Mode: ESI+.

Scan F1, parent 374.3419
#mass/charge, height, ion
374.341, 100, C25H44NO+ precursor
356.331, 1, C25H42N+ (H2O lost)
292.264, 2, C19H34NO+ (C6H10 lost)
261.221, 2, C18H29O+
248.201, 2, C16H26NO+
191.143, 1, C13H19O+
179.143, 1, C12H19O+
166.123, 2, C10H16NO+
161.133, 1, C12H17+
135.080, 3, C9H11O+
127.148, 1, C9H19+
126.128, 2, C8H16N+
114.128, 10, C7H16N+
111.044, 1, 
95.086, 1, C7H11+
85.101, 11, C6H13+
83.086, 1, C6H11+
Interpretation: C25H44NO+; most likely C25H43NO as [M+H]+. No structure assigned. Likely class: Benzene and substituted derivatives. Confidence 0.94. Eluted at 603 s.

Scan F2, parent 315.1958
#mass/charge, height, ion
315.196, 56, C20H27O3+ precursor
269.190, 9, C19H25O+ (CH2O2 lost)
227.143, 7, C16H19O+ (C4H8O2 lost)
213.127, 6, C15H17O+
199.112, 9, C14H15O+
187.112, 100, C13H15O+
171.080, 4, C12H11O+
147.080, 4, C10H11O+
145.065, 4, C10H9O+
131.085, 3, C10H11+
Interpretation: C20H26O3, seen as [M+H]+. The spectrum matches 1,4a-dimethyl-9-oxo-7-propan-2-yl-3,4,10,10a-tetrahydro-2H-phenanthrene-1-carboxylic acid, CC(C)c1ccc2c(c1)C(=O)CC1C(C)(C(=O)O)CCCC21C (MSI level 2). Eluted at 610 s.

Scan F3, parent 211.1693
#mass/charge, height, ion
211.169, 100, C13H23O2+ precursor
165.164, 35, C12H21+ (CH2O2 lost)
155.107, 7, C9H15O2+ (C4H8 lost)
141.091, 22, C8H13O2+ (C5H10 lost)
137.096, 15, C9H13O+ (C4H10O lost)
127.075, 26, C7H11O2+ (C6H12 lost)
123.117, 30, C9H15+ (C4H8O2 lost)
123.080, 51, C8H11O+ (C5H12O lost)
113.060, 8, C6H9O2+ (C7H14 lost)
109.101, 72, C8H13+
109.065, 15, C7H9O+
97.101, 22, C7H13+
95.086, 85, C7H11+
95.049, 8, C6H7O+
85.101, 14, C6H13+
85.065, 7, C5H9O+
83.086, 24, C6H11+
81.070, 22, C6H9+
Interpretation: C13H23O2+; most likely C13H22O2 as [M+H]+. No structure assigned. Confidence 0.99. Eluted at 607 s.

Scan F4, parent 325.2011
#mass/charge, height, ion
325.202, 4, C18H29O5+ precursor
293.175, 8, C17H25O4+ (CH4O lost)
269.138, 18, C14H21O5+ (C4H8 lost)
237.112, 88, C13H17O4+ (C5H12O lost)
209.117, 100, C12H17O3+
191.107, 5, C12H15O2+
181.049, 5, C9H9O4+
153.055, 9, C8H9O3+
115.039, 3, 
111.044, 5, C6H7O2+
Interpretation: Tentative composition C18H29O5+. Confidence 0.84. Eluted at 607 s.

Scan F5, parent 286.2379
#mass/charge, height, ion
254.211, 100, C15H28NO2+ (CH4O lost)
236.201, 6, C15H26NO+ (CH6O2 lost)
226.216, 4, C14H28NO+ (C2H4O2 lost)
209.190, 8, C14H25O+ (C2H7NO2 lost)
208.206, 17, C14H26N+ (C2H6O3 lost)
201.164, 4, C15H21+ (CH11NO3 lost)
191.179, 13, C14H23+ (C2H9NO3 lost)
152.143, 6, C10H18N+
149.133, 4, 
138.128, 4, C9H16N+
135.117, 11, C10H15+
121.101, 9, C9H13+
109.101, 11, C8H13+
107.086, 5, C8H11+
97.101, 4, C7H13+
95.086, 13, C7H11+
83.086, 5, C6H11+
81.070, 8, C6H9+
Interpretation: C16H32NO3+; most likely C16H31NO3 as [M+H]+. No structure assigned. Confidence 0.99. Eluted at 600 s.

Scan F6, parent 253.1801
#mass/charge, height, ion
253.180, 16, C15H25O3+ precursor
197.117, 100, C11H17O3+ (C4H8 lost)
179.107, 18, C11H15O2+ (C4H10O lost)
151.112, 4, 
141.055, 47, C7H9O3+
123.044, 8, C7H7O2+
97.028, 8, C5H5O2+
95.049, 3, 
Interpretation: C15H25O3+; most likely C15H24O3 as [M+H]+. No structure assigned. Confidence 0.93. Eluted at 597 s.
Ranked candidates for C15H24O3 [M+H]+: 5,7-ditert-butyl-8-oxabicyclo[3.2.1]octane-3,6-dione, CC(C)(C)C1C(=O)C2(C(C)(C)C)CC(=O)CC1O2 (0.09); CC(C)(C)CC(=O)C=CC=CC(=O)OC(C)(C)C (in silico) (0.04); none of these (0.87)

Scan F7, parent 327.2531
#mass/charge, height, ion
309.242, 45, C19H33O3+ (H2O lost)
277.216, 98, C18H29O2+ (CH6O2 lost)
217.143, 32, C11H21O4+
183.138, 39, C11H19O2+
165.127, 29, C11H17O+
155.107, 29, C9H15O2+
149.096, 38, C10H13O+
147.117, 28, C11H15+
139.112, 88, C9H15O+
131.085, 21, C10H11+
121.101, 100, C9H13+
113.096, 88, C7H13O+
107.086, 30, C8H11+
95.086, 71, C7H11+
93.070, 43, C7H9+
85.101, 74, C6H13+
81.070, 51, C6H9+
79.054, 22, C6H7+
Interpretation: C19H35O4+; most likely C19H34O4 as [M+H]+. No structure assigned. Likely class: Fatty Acyls. Confidence 0.95. Eluted at 605 s.

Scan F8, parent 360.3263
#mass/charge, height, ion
360.326, 100, C24H42NO+ precursor
342.315, 3, C24H40N+ (H2O lost)
293.211, 8, 
275.200, 4, 
247.206, 51, C17H27O+
191.143, 5, C13H19O+
177.127, 31, C12H17O+
163.112, 14, C11H15O+
151.112, 3, 
149.096, 5, C10H13O+
135.080, 6, C9H11O+
121.065, 3, 
114.128, 76, C7H16N+
109.101, 4, C8H13+
107.086, 3, 
91.054, 3, 
85.101, 7, C6H13+
83.086, 4, C6H11+
Interpretation: C24H42NO+; most likely C24H41NO as [M+H]+. No structure assigned. Confidence 0.79. Eluted at 599 s.

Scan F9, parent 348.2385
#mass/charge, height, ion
317.196, 17, C16H29O6+ (CH5N lost)
281.175, 10, C16H25O4+ (CH9NO2 lost)
267.159, 13, C15H23O4+ (C2H11NO2 lost)
256.263, 7, 
171.138, 32, C10H19O2+
161.081, 53, C7H13O4+
147.065, 12, C6H11O4+
143.070, 58, C7H11O3+
139.112, 49, C9H15O+
129.055, 40, C6H9O3+
121.101, 11, C9H13+
115.075, 43, C6H11O2+
111.044, 100, C6H7O2+
101.060, 17, C5H9O2+
97.065, 11, C6H9O+
91.054, 10, C7H7+
83.049, 11, C5H7O+
81.070, 7, C6H9+
Interpretation: The ion is C17H34NO6+. Likely class: Fatty Acyls. Confidence 1.00. Eluted at 613 s.

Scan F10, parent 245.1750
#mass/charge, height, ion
231.159, 92, C12H23O4+ (CH2 lost)
163.112, 25, C11H15O+ (C2H10O3 lost)
153.127, 77, C10H17O+ (C3H8O3 lost)
135.117, 100, C10H15+
129.127, 16, C8H17O+
117.055, 33, C5H9O3+
111.117, 33, C8H15+
111.080, 24, C7H11O+
107.086, 21, C8H11+
97.101, 28, C7H13+
97.065, 21, C6H9O+
95.086, 21, C7H11+
93.070, 18, C7H9+
85.101, 14, C6H13+
85.029, 63, C4H5O2+
83.086, 68, C6H11+
81.070, 20, C6H9+
77.006, 26, 
Interpretation: C13H25O4+; most likely C13H24O4 as [M+H]+. No structure assigned. Confidence 0.93. Eluted at 612 s.

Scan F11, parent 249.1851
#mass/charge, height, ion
249.185, 100, C16H25O2+ precursor
231.174, 19, C16H23O+ (H2O lost)
221.190, 13, C15H25O+ (CO lost)
213.164, 19, C16H21+ (2 H2O lost)
207.174, 9, C14H23O+ (C2H2O lost)
203.179, 22, C15H23+ (CH2O2 lost)
189.164, 27, C14H21+ (C2H4O2 lost)
189.128, 10, C13H17O+ (C3H8O lost)
177.164, 12, C13H21+ (C3H4O2 lost)
173.133, 11, C13H17+ (C3H8O2 lost)
163.148, 21, C12H19+ (C4H6O2 lost)
161.133, 13, C12H17+ (C4H8O2 lost)
147.117, 21, C11H15+
133.101, 21, C10H13+
121.101, 11, C9H13+
119.086, 12, C9H11+
107.086, 15, C8H11+
95.086, 14, C7H11+
Interpretation: The ion is C16H25O2+. Confidence 1.00. Eluted at 600 s.

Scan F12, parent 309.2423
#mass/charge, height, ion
309.242, 49, C19H33O3+ precursor
277.216, 100, C18H29O2+ (CH4O lost)
165.127, 18, C11H17O+
151.112, 20, C10H15O+
135.117, 10, C10H15+
125.096, 11, C8H13O+
121.101, 15, C9H13+
113.096, 10, C7H13O+
109.101, 13, C8H13+
107.086, 16, C8H11+
99.080, 20, C6H11O+
97.101, 11, C7H13+
95.086, 17, C7H11+
95.049, 11, C6H7O+
93.070, 19, C7H9+
85.101, 9, C6H13+
81.070, 19, C6H9+
79.054, 11, C6H7+
Interpretation: The ion is C19H33O3+. Likely class: Fatty Acyls. Confidence 1.00. May be an in-source fragment of F7. Eluted at 605 s.

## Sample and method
Source given for the study: environmental samples
Acquired on: Q Exactive
Preparation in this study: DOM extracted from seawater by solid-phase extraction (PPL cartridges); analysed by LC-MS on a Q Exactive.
Sample: setting: coral reef; method: Q Exactive LC-MS; extract: solid-phase extraction (PPL); material: coral reef seawater dissolved organic matter
Data set: DOM - Curacao Coral Reef
